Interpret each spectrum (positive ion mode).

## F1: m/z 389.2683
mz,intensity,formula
81.070,175,
93.070,148,
95.085,226,C7H11+
107.085,159,C8H11+
109.101,128,
121.101,191,C9H13+
133.102,156,C10H13+
135.116,130,C10H15+
145.101,186,C11H13+
147.117,144,C11H15+
157.101,191,C12H13+
159.117,237,C12H15+
185.132,153,C14H17+
197.132,145,C15H17+
211.148,177,C16H19+
317.228,166,
335.238,271,C24H31O+ (3 H2O lost)
353.247,999,C24H33O2+ (2 H2O lost)
354.252,205,
371.258,692,C24H35O3+ (H2O lost)
372.259,132,
389.269,403,precursor
Result: C24H40O6, seen as [M+H-2H2O]+. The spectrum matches 3alpha,6beta,7beta,12alpha-Tetrahydroxy-5beta-cholan-24-oic Acid, CC(CCC(=O)O)C1CCC2C3C(O)C(O)C4CC(O)CCC4(C)C3CC(O)C12C (MSI level 2). Compound class: Steroids and steroid derivatives. Elutes at 4.4 min.

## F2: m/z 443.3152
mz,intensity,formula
81.070,370,C6H9+
93.070,255,C7H9+
95.085,751,C7H11+
105.070,342,C8H9+
107.085,319,C8H11+
109.065,261,C7H9O+
109.101,274,C8H13+
119.085,451,C9H11+
121.101,284,C9H13+
123.080,830,C8H11O+
133.101,393,C10H13+
145.101,349,C11H13+
147.116,242,C11H15+
157.101,397,C12H13+
159.117,697,C12H15+
161.133,455,C12H17+
173.132,830,C13H17+
177.127,401,C12H17O+
185.132,317,C14H17+
187.148,431,C14H19+
425.305,318,C28H41O3+ (H2O lost)
443.316,999,precursor
Result: The ion is C28H43O4+. (p = 1.00). Elutes at 4.2 min.

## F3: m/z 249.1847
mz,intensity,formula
67.055,156,C5H7+
79.054,196,C6H7+
81.070,141,C6H9+
83.086,88,C6H11+
91.054,95,C7H7+
93.070,366,C7H9+
95.086,123,C7H11+
107.086,219,C8H11+
109.101,77,C8H13+
119.085,111,C9H11+
121.101,909,C9H13+
131.085,70,C10H11+
133.101,138,C10H13+
135.117,322,C10H15+
137.096,135,C9H13O+
147.117,81,C11H15+
149.096,95,C10H13O+
151.112,97,C10H15O+ (C6H10O lost)
167.106,29,
213.164,101,C16H21+ (2 H2O lost)
231.175,104,C16H23O+ (H2O lost)
249.185,999,precursor
Result: The ion is C16H25O2+. (p = 1.00). Elutes at 4.5 min.

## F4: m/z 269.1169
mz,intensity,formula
81.070,13,
107.049,60,C7H7O+
121.065,114,C8H9O+
133.065,24,
145.101,16,
147.081,21,
161.963,12,
162.068,16,
175.075,999,C11H11O2+ (C6H6O lost)
176.079,45,
209.095,22,
227.106,19,
251.080,17,
251.106,369,C17H15O2+ (H2O lost)
251.179,25,
252.111,21,
269.117,589,precursor
Result: The ion is C17H17O3+. (p = 1.00). Elutes at 4.1 min.

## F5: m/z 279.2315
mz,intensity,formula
67.055,499,C5H7+
69.070,249,C5H9+
79.054,80,C6H7+
81.070,748,C6H9+
83.086,58,C6H11+
93.070,214,C7H9+
95.086,781,C7H11+
97.065,72,C6H9O+
105.070,70,C8H9+
107.086,210,C8H11+
109.101,498,C8H13+
121.101,203,C9H13+
123.117,308,C9H15+
133.101,78,C10H13+
135.117,247,C10H15+
147.117,173,C11H15+
149.133,79,C11H17+
161.132,181,C12H17+
173.132,60,
243.211,163,C18H27+ (2 H2O lost)
261.221,343,C18H29O+ (H2O lost)
279.232,999,precursor
Result: The ion is C18H31O2+. Likely class: Fatty Acyls. (p = 1.00). Elutes at 4.4 min.

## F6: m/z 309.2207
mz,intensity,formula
81.070,99,C6H9+
95.085,46,C7H11+
105.070,51,C8H9+
109.101,40,C8H13+
145.101,34,C11H13+
157.101,44,C12H13+
159.117,93,C12H15+
185.133,107,C14H17+
197.132,44,C15H17+
209.132,43,C16H17+
211.148,97,C16H19+ (C6H10O lost)
213.165,46,
221.132,36,C17H17+ (C5H12O lost)
225.165,42,
235.147,89,C18H19+ (C4H10O lost)
251.180,170,C19H23+ (C3H6O lost)
253.158,46,C18H21O+ (C4H8 lost)
253.195,99,C19H25+ (C3H4O lost)
263.081,105,
281.226,163,C21H29+ (CO lost)
291.210,197,C22H27+ (H2O lost)
309.221,999,precursor
Result: The ion is C22H29O+. (p = 0.97). Elutes at 4.0 min.

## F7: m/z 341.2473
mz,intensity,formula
59.057,49,
67.055,62,C5H7+
81.070,83,C6H9+
95.086,95,C7H11+
105.070,117,C8H9+
108.914,75,
111.946,74,
119.086,108,C9H11+
121.101,91,C9H13+
133.101,98,C10H13+
145.101,114,C11H13+
147.117,136,C11H15+
159.117,114,C12H15+
178.797,64,
215.854,70,
323.237,291,C23H31O+ (H2O lost)
341.248,999,precursor
Result: The ion is C23H33O2+. Likely class: Steroids and steroid derivatives. (p = 0.99). Elutes at 4.1 min.

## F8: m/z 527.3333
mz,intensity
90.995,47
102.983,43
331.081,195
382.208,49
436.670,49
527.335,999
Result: No annotation. Elutes at 4.5 min.

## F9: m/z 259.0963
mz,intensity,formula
121.065,654,C8H9O+
137.060,94,C8H9O2+
149.059,999,C9H9O2+
165.056,128,
224.126,251,
259.097,75,precursor
Result: [M+H]+ of C15H14O4: O-Desmethylangolensin, CC(C(=O)c1ccc(O)cc1O)c1ccc(O)cc1. Likely class: Stilbenes. (p = 0.95). Elutes at 4.5 min.
Possible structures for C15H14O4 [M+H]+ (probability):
O-Desmethylangolensin, CC(C(=O)c1ccc(O)cc1O)c1ccc(O)cc1 (0.95)
none of these (0.05)

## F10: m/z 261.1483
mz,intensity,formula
99.044,354,C5H7O2+
101.060,247,C5H9O2+
119.085,130,C9H11+
133.101,241,C10H13+
135.080,109,C9H11O+
147.080,221,C10H11O+
155.086,85,C12H11+
159.080,226,C11H11O+
161.096,137,C11H13O+
163.075,132,C10H11O2+ (C6H10O lost)
173.096,109,C12H13O+ (C4H8O2 lost)
173.133,107,C13H17+ (C3H4O3 lost)
183.117,167,C14H15+ (C2H6O3 lost)
187.112,112,C13H15O+ (C3H6O2 lost)
197.133,142,C15H17+ (CH2O2 + H2O lost)
199.112,337,C14H15O+ (C2H6O2 lost)
201.127,220,C14H17O+ (C2H4O2 lost)
215.143,497,C15H19O+ (CH2O2 lost)
225.128,186,C16H17O+ (2 H2O lost)
243.138,999,C16H19O2+ (H2O lost)
244.141,84,
261.148,651,precursor
Result: Likely formula C16H20O3 ([M+H]+, ion C16H21O3+). (p = 0.81). Elutes at 4.3 min.
Possible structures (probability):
CC(O)C=CC1C=CC(=O)C1=CCCCCCC(=O)O as [M+H-H2O]+ (0.07)
CC=CCC1C=CC(=O)C1=CCC1CCCC(=O)O1 as [M+H]+ (0.05)
none of these (0.88)

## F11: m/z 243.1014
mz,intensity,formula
105.070,120,C8H9+
107.049,536,C7H7O+ hydroxybenzyl
108.052,27,
121.065,18,C8H9O+
123.044,816,C7H7O2+
124.048,31,
133.065,999,C9H9O+
134.068,46,
137.060,26,C8H9O2+
149.060,51,C9H9O2+ (C6H6O lost)
243.101,86,precursor
Result: Putatively Equol (C15H14O3, [M+H]+): Oc1ccc(C2COc3cc(O)ccc3C2)cc1. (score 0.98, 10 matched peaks). Elutes at 4.2 min.

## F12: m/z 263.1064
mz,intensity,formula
91.054,50,C7H7+
107.049,39,C7H7O+
119.049,62,C8H7O+
131.049,50,C9H7O+
135.044,104,C8H7O2+
169.065,37,C12H9O+ (C6H6O lost)
202.077,38,
207.080,34,C15H11O+ (C3H4O lost)
217.102,93,C17H13+ (CH2O2 lost)
220.088,61,C16H12O+•
221.097,16,
227.086,14,
231.082,16,
233.096,70,C17H13O+ (CH2O lost)
235.112,175,C17H15O+ (CO lost)
245.096,520,C18H13O+ (H2O lost)
246.099,41,
247.076,12,
248.083,128,C17H12O2+•
255.862,11,
261.090,39,
263.106,999,precursor
Result: The ion is C18H15O2+. (p = 1.00). Elutes at 4.2 min.

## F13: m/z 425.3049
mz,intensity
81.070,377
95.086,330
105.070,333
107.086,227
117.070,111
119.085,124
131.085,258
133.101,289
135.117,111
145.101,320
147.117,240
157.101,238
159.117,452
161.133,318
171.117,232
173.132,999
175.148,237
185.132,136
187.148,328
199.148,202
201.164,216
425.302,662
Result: No annotation. Elutes at 4.2 min.

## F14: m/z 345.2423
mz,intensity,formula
81.070,222,C6H9+
95.086,215,C7H11+
105.070,370,C8H9+
107.085,235,C8H11+
119.085,156,C9H11+
121.101,353,C9H13+
131.086,219,C10H11+
133.101,346,C10H13+
135.117,185,C10H15+
145.101,290,C11H13+
147.117,358,C11H15+
157.101,186,C12H13+
159.117,906,C12H15+
161.132,320,C12H17+
173.132,261,C13H17+
253.195,842,C19H25+ (C3H8O3 lost)
271.205,491,C19H27O+ (C3H6O2 lost)
281.226,270,C21H29+ (CH2O2 + H2O lost)
299.237,342,C21H31O+ (CH2O2 lost)
309.221,253,C22H29O+ (2 H2O lost)
327.232,999,C22H31O2+ (H2O lost)
345.242,819,precursor
Result: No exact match. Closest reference: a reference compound, CC1(C(=O)O)CCCC2(C)C1CCC13CC(CCC21)C1(CO)OC31 ([M+H-H2O]+ 317.2111), shifted by +28.0313 (+C2H4). That gives C22H33O3+. The link is tentative. Elutes at 4.1 min.

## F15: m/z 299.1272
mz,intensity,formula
105.070,39,C8H9+
107.049,707,C7H7O+
108.052,28,
119.049,13,C8H7O+
121.029,17,C7H5O2+
121.065,45,C8H9O+
133.065,999,C9H9O+
134.068,52,
135.044,18,C8H7O2+
145.065,61,C10H9O+
149.060,70,C9H9O2+
159.081,46,C11H11O+
161.060,30,C10H9O2+
187.075,18,C12H11O2+
235.112,70,C17H15O+ (CH2O2 + H2O lost)
245.096,72,C18H13O+ (3 H2O lost)
248.083,22,
263.106,189,C18H15O2+ (2 H2O lost)
264.110,19,
281.117,140,C18H17O3+ (H2O lost)
282.120,15,
299.127,69,precursor
Result: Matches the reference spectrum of Enterolactone. Formula C18H18O4, ion [M+H]+, structure O=C1OCC(Cc2cccc(O)c2)C1Cc1cccc(O)c1. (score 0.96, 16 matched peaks). Elutes at 4.3 min.

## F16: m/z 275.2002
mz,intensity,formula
67.055,123,C5H7+
79.054,104,C6H7+
81.070,127,C6H9+
91.054,186,C7H7+
93.070,106,C7H9+
95.085,102,C7H11+
105.070,156,C8H9+
107.086,84,C8H11+
117.070,63,C9H9+
119.085,210,C9H11+
121.101,98,C9H13+
131.085,137,C10H11+
133.101,305,C10H13+
135.080,97,C9H11O+
145.101,110,C11H13+
147.117,167,C11H15+
149.096,139,C10H13O+
159.117,73,C12H15+
161.132,62,C12H17+
239.179,64,C18H23+ (2 H2O lost)
257.190,94,C18H25O+ (H2O lost)
275.200,999,precursor
Result: The ion is C18H27O2+. Likely class: Fatty Acyls. Possibly formed in the source. (p = 1.00). Elutes at 4.3 min.

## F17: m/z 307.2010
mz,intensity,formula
55.055,24,
83.086,50,C6H11+
122.096,379,C8H12N+
123.099,15,
126.091,82,C7H12NO+
164.107,104,C10H14NO+
182.117,999,C10H16NO2+
183.121,57,
247.180,178,C15H23N2O+ (C2H4O2 lost)
248.184,16,
289.190,17,
307.201,83,precursor
Result: Ion formula probably C17H27N2O3+. (p = 0.51). Elutes at 4.1 min.

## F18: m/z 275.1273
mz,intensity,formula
95.049,22,C6H7O+
105.070,45,C8H9+
119.086,27,C9H11+
133.065,113,C9H9O+
133.102,33,C10H13+
149.060,30,C9H9O2+
151.075,46,C9H11O2+
161.059,35,C10H9O2+
162.068,44,C10H10O2+•
169.066,22,
179.071,53,C10H11O3+ (C6H8O lost)
181.168,23,
187.226,21,
257.116,30,
257.193,29,
275.127,999,precursor
Result: The ion is C16H19O4+. (p = 0.99). Elutes at 4.4 min.

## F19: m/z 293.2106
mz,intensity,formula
55.055,143,C4H7+
67.055,407,C5H7+
69.070,179,C5H9+
71.049,125,C4H7O+
79.054,255,C6H7+
81.070,602,C6H9+
83.086,126,C6H11+
91.054,112,C7H7+
93.070,307,C7H9+
95.086,468,C7H11+
107.085,241,C8H11+
109.101,340,C8H13+
119.085,131,C9H11+
121.101,370,C9H13+
133.101,191,C10H13+
135.117,136,C10H15+
145.101,125,C11H13+
147.117,139,C11H15+
153.091,143,C9H13O2+
167.107,143,C10H15O2+
275.200,274,C18H27O2+ (H2O lost)
293.211,999,precursor
Result: The ion is C18H29O3+. Likely class: Fatty Acyls. (p = 1.00). Elutes at 4.3 min.

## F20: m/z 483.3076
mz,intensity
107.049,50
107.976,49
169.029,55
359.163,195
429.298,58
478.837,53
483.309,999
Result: No annotation. Elutes at 4.2 min.

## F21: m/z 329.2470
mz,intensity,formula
81.070,159,C6H9+
93.070,130,C7H9+
95.085,174,C7H11+
105.070,174,C8H9+
107.085,198,C8H11+
109.101,229,C8H13+
119.086,152,C9H11+
121.101,198,C9H13+
133.101,176,C10H13+
135.117,270,C10H15+
145.101,201,C11H13+
147.117,277,C11H15+
149.132,185,C11H17+
159.117,170,C12H15+
161.132,425,C12H17+
173.132,223,C13H17+
175.148,238,C13H19+
253.195,150,C19H25+ (C3H8O2 lost)
255.211,858,C19H27+ (C3H6O2 lost)
256.214,116,
311.236,303,C22H31O+ (H2O lost)
329.247,999,precursor
Result: The ion is C22H33O2+. Likely class: Steroids and steroid derivatives. (p = 1.00). Elutes at 4.5 min.

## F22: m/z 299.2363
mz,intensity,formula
81.070,95,C6H9+
95.086,180,C7H11+
105.070,73,C8H9+
107.049,175,C7H7O+
109.101,106,C8H13+
119.085,81,C9H11+
121.101,162,C9H13+
133.065,138,C9H9O+
133.101,123,C10H13+
135.117,145,C10H15+
147.117,137,C11H15+
159.117,159,C12H15+
161.133,123,C12H17+
171.117,80,C13H15+
173.132,81,C13H17+
175.148,100,C13H19+
185.132,126,C14H17+
187.148,85,C14H19+
203.143,103,C14H19O+ (C7H12 lost)
281.226,531,C21H29+ (H2O lost)
282.229,75,
299.236,999,precursor
Result: The ion is C21H31O+. Likely class: Steroids and steroid derivatives. (p = 1.00). Elutes at 4.2 min.

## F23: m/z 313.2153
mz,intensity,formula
81.070,144,C6H9+
85.065,127,C5H9O+
93.070,78,C7H9+
95.086,195,C7H11+
109.101,100,C8H13+
119.085,847,C9H11+
131.085,91,C10H11+
133.101,714,C10H13+
143.085,87,C11H11+
145.101,381,C11H13+
157.101,557,C12H13+
159.117,425,C12H15+
171.117,879,C13H15+
172.120,78,
173.133,210,C13H17+
183.117,104,C14H15+
185.132,321,C14H17+
197.132,76,C15H17+
199.148,292,C15H19+
213.164,130,C16H21+
277.195,89,C21H25+ (2 H2O lost)
313.216,999,precursor
Result: Ion formula probably C21H29O2+. (p = 0.81). Elutes at 4.5 min.

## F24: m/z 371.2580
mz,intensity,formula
81.070,147,C6H9+
93.070,148,C7H9+
95.086,172,C7H11+
105.070,156,C8H9+
107.086,168,C8H11+
119.086,131,C9H11+
121.101,106,C9H13+
131.085,173,C10H11+
133.101,177,C10H13+
145.101,141,C11H13+
147.117,155,C11H15+
157.101,253,C12H13+
159.117,288,C12H15+
171.117,135,C13H15+
175.112,117,C12H15O+
197.132,172,C15H17+
211.149,223,C16H19+
227.179,151,C17H23+
335.237,281,C24H31O+ (2 H2O lost)
353.247,960,C24H33O2+ (H2O lost)
354.250,140,
371.259,999,precursor
Result: The ion is C24H35O3+. Likely class: Steroids and steroid derivatives. (p = 1.00). Elutes at 4.2 min.

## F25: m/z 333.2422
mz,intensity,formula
81.070,177,C6H9+
93.070,127,C7H9+
95.086,121,C7H11+
105.070,85,C8H9+
107.085,210,C8H11+
119.086,95,C9H11+
121.101,138,C9H13+
131.086,85,C10H11+
133.101,128,C10H13+
135.117,180,C10H15+
145.101,107,C11H13+
147.117,151,C11H15+
149.132,226,C11H17+
159.117,121,C12H15+
161.132,178,C12H17+
173.133,68,C13H17+
175.148,88,C13H19+
185.133,77,C14H17+
279.211,125,C21H27+ (3 H2O lost)
297.221,129,C21H29O+ (2 H2O lost)
315.231,80,C21H31O2+ (H2O lost)
333.242,999,precursor
Result: Likely formula C21H32O3 ([M+H]+, ion C21H33O3+). (p = 0.94). Elutes at 4.2 min.
Possible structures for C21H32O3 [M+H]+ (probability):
CC12CCC(O)CC1CCC1C2CCC2(C)C(=CC=O)CCC12O (0.09)
CC12CCC3C(CCC4CC(O)CCC43C)C1CC=C2C(=O)CO (in silico) (0.07)
CC(=O)C1=CC(O)C2C3CCC4CC(O)CCC4(C)C3CCC12C (0.06)
Alfaxalone, CC(=O)C1CCC2C3CCC4CC(O)CCC4(C)C3C(=O)CC12C (0.06)
CC(=O)C12OC1CC1C3CCC4CC(O)CCC4(C)C3CCC12C (0.03)
none of these (0.69)

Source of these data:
Organism: Rattus
Instrument: Q Exactive
Preparation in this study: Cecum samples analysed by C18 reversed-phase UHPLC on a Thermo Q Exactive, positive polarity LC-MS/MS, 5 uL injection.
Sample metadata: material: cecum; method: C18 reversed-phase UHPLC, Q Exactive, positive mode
Data set: SEED - Rat Cecum
Repository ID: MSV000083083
